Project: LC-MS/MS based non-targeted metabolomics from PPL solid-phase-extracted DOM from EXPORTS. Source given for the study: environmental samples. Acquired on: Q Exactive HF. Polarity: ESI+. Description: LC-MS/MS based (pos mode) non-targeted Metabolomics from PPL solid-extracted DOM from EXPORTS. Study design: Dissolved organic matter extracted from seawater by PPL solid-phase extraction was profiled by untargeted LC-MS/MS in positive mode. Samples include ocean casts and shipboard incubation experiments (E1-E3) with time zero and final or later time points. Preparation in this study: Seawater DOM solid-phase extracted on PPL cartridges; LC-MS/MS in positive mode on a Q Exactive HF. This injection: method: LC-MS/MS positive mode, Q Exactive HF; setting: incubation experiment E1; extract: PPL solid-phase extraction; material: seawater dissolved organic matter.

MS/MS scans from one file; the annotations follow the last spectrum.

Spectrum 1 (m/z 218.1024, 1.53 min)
212.9512 34%; 200.0912 28%; 194.9417 56%; 190.0858 17%; 182.0812 100% [C9H12NO3+]; 172.0971 26% [C8H14NO3+]; 166.9459 26%; 164.0703 20% [C9H10NO2+]; 154.0864 22% [C8H12NO2+]; 140.0710 15% [C7H10NO2+]; 129.0547 16% [C6H9O3+]; 128.0706 25% [C6H10NO2+]; 126.0551 39% [C6H8NO2+]; 118.0870 18% [C5H12NO2+]; 111.0443 37% [C6H7O2+]; 110.0604 30% [C6H8NO+]; 101.0602 76% [C5H9O2+]; 100.0762 57% [C5H10NO+]; 84.0448 33% [C4H6NO+]; 83.0495 19% [C5H7O+]; 72.0449 18% [C3H6NO+]; 55.0550 18% [C4H7+]
Spectrum 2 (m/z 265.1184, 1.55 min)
265.1186 100% [C13H17N2O4+ precursor]; 248.0914 8% [C13H14NO4+]; 247.1440 14%; 247.1076 30% [C13H15N2O3+]; 247.0728 4%; 233.0917 6% [C12H13N2O3+]; 230.0809 4% [C13H12NO3+]; 221.1287 7% [C12H17N2O2+]; 220.0970 8% [C12H14NO3+]; 219.1134 8% [C12H15N2O2+]; 219.0646 5%; 205.0985 4% [C11H13N2O2+]; 204.1012 4%; 202.0866 5% [C12H12NO2+]; 201.0907 4%; 191.0694 4%; 174.0909 4% [C11H12NO+]; 162.0913 5% [C10H12NO+]; 159.0801 5% [C11H11O+]; 149.0601 4% [C9H9O2+]; 147.0807 4% [C10H11O+]; 145.0648 5% [C10H9O+]
Spectrum 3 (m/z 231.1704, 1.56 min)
231.1711 6% [C11H23N2O3+ precursor]; 214.1437 10% [C11H20NO3+]; 213.1597 17% [C11H21N2O2+]; 131.1180 22% [C6H15N2O+]; 114.0916 100% [C6H12NO+]; 101.0602 4%; 96.0812 3%; 83.0497 3%; 55.0549 5% [C4H7+]
Spectrum 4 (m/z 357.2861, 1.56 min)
357.2858 100% [C18H37N4O3+ precursor]; 340.2595 21% [C18H34N3O3+]; 339.2757 8% [C18H35N4O2+]; 322.2486 7%; 244.2019 37% [C12H26N3O2+]; 227.1754 61% [C12H23N2O2+]; 226.1918 5% [C12H24N3O+]; 209.1649 15% [C12H21N2O+]; 131.1180 22% [C6H15N2O+]; 114.0916 92% [C6H12NO+]; 113.1076 6% [C6H13N2+]; 97.0653 2%; 96.0812 17% [C6H10N+]; 79.0550 3%; 74.0971 2%; 69.0705 5% [C5H9+]
Spectrum 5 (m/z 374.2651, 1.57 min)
374.2645 100% [C18H36N3O5+ precursor]; 357.2392 22% [C18H33N2O5+]; 356.2554 7% [C18H34N3O4+]; 310.2472 6%; 306.2212 3%; 293.1010 4%; 261.1812 35% [C12H25N2O4+]; 244.1544 56% [C12H22NO4+]; 243.1696 5%; 227.1752 18% [C12H23N2O2+]; 226.1436 3% [C12H20NO3+]; 220.0027 8%; 198.1490 10% [C11H20NO2+]; 148.0966 27% [C6H14NO3+]; 114.0916 29% [C6H12NO+]; 112.0761 5% [C6H10NO+]; 102.0916 6% [C5H12NO+]; 96.0811 10% [C6H10N+]; 85.0652 8% [C5H9O+]; 84.0812 8% [C5H10N+]; 74.0970 21% [C4H12N+]; 57.0341 3% [C3H5O+]

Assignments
1 (218.1024): Ion C9H16NO5+, likely [M+H]+ of C9H15NO5; structure open.
2 (265.1184): The ion is C13H17N2O4+.
3 (231.1704): The ion is C11H23N2O3+.
Possible structures for C11H22N2O3 [M+H]+ (probability): 0.25 6-(5-hydroxypentanoylamino)hexanamide, NC(=O)CCCCCNC(=O)CCCCO | 0.75 none of these
4 (357.2861): Ion C18H37N4O3+, likely [M+H]+ of C18H36N4O3; structure open.
Possible structures for C18H36N4O3 [M+H]+ (probability): 0.21 NCCCCCC(=O)NCCCCCC(=O)NCCCCCC(N)=O (in silico) | 0.79 none of these
5 (374.2651): Ion C18H36N3O5+, likely [M+H]+ of C18H35N3O5; structure open.
Possible structures for C18H35N3O5 [M+H]+ (probability): 0.14 NCCCCCC(=O)NCCCCCC(=O)NCCCCC(O)C(=O)O (in silico) | 0.86 none of these
